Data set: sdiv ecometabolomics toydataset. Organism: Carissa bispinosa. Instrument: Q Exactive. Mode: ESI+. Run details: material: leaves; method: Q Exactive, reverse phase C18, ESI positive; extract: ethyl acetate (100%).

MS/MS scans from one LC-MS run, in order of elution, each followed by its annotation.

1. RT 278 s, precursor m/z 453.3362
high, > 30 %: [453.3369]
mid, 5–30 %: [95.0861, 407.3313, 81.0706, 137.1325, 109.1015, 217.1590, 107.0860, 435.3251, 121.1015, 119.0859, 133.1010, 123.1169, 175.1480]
Composition C30H45O3+; not identified further. Class: Prenol lipids. (p = 1.00).
Peak formulas, by exact mass: 81.0706 C6H9+; 95.0861 C7H11+; 107.0860 C8H11+; 109.1015 C8H13+; 119.0859 C9H11+; 121.1015 C9H13+; 123.1169 C9H15+; 133.1010 C10H13+; 137.1325 C10H17+; 175.1480 C13H19+; 217.1590 C15H21O+; 407.3313 C29H43O+ (loss of CH2O2); 453.3369 C30H45O3+ precursor

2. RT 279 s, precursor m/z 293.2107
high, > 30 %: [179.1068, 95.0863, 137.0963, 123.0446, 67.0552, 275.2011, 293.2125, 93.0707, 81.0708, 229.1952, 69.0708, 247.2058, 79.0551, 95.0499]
Composition C18H29O3+; not identified further. (p = 1.00).
Peak formulas, by exact mass: 67.0552 C5H7+; 69.0708 C5H9+; 79.0551 C6H7+; 81.0708 C6H9+; 93.0707 C7H9+; 95.0499 C6H7O+; 95.0863 C7H11+; 123.0446 C7H7O2+; 137.0963 C9H13O+; 179.1068 C11H15O2+; 229.1952 C17H25+ (loss of CH2O2 + H2O); 247.2058 C17H27O+ (loss of CH2O2); 275.2011 C18H27O2+ (loss of H2O); 293.2125 C18H29O3+ precursor

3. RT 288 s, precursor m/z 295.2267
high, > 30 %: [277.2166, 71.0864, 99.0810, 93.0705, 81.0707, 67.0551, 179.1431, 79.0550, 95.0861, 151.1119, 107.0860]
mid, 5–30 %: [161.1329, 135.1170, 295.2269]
Composition C18H31O3+; not identified further. Class: Fatty Acyls. (p = 1.00).
Peak formulas, by exact mass: 67.0551 C5H7+; 71.0864 C5H11+; 79.0550 C6H7+; 81.0707 C6H9+; 93.0705 C7H9+; 95.0861 C7H11+; 99.0810 C6H11O+; 107.0860 C8H11+; 135.1170 C10H15+; 151.1119 C10H15O+; 161.1329 C12H17+; 179.1431 C12H19O+; 277.2166 C18H29O2+ (loss of H2O); 295.2269 C18H31O3+ precursor

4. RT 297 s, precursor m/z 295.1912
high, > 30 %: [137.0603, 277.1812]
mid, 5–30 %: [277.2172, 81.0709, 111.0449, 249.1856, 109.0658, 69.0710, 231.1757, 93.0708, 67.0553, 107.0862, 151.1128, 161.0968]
Composition C17H27O4+; not identified further. (p = 0.99).
Peak formulas, by exact mass: 67.0553 C5H7+; 69.0710 C5H9+; 81.0709 C6H9+; 93.0708 C7H9+; 107.0862 C8H11+; 109.0658 C7H9O+; 111.0449 C6H7O2+; 137.0603 C8H9O2+; 151.1128 C10H15O+; 161.0968 C11H13O+; 231.1757 C16H23O+ (loss of CH2O2 + H2O); 249.1856 C16H25O2+ (loss of CH2O2); 277.1812 C17H25O3+ (loss of H2O)

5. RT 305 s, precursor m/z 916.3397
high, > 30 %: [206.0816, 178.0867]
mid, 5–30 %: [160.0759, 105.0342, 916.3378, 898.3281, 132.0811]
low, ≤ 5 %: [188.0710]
Not annotated.
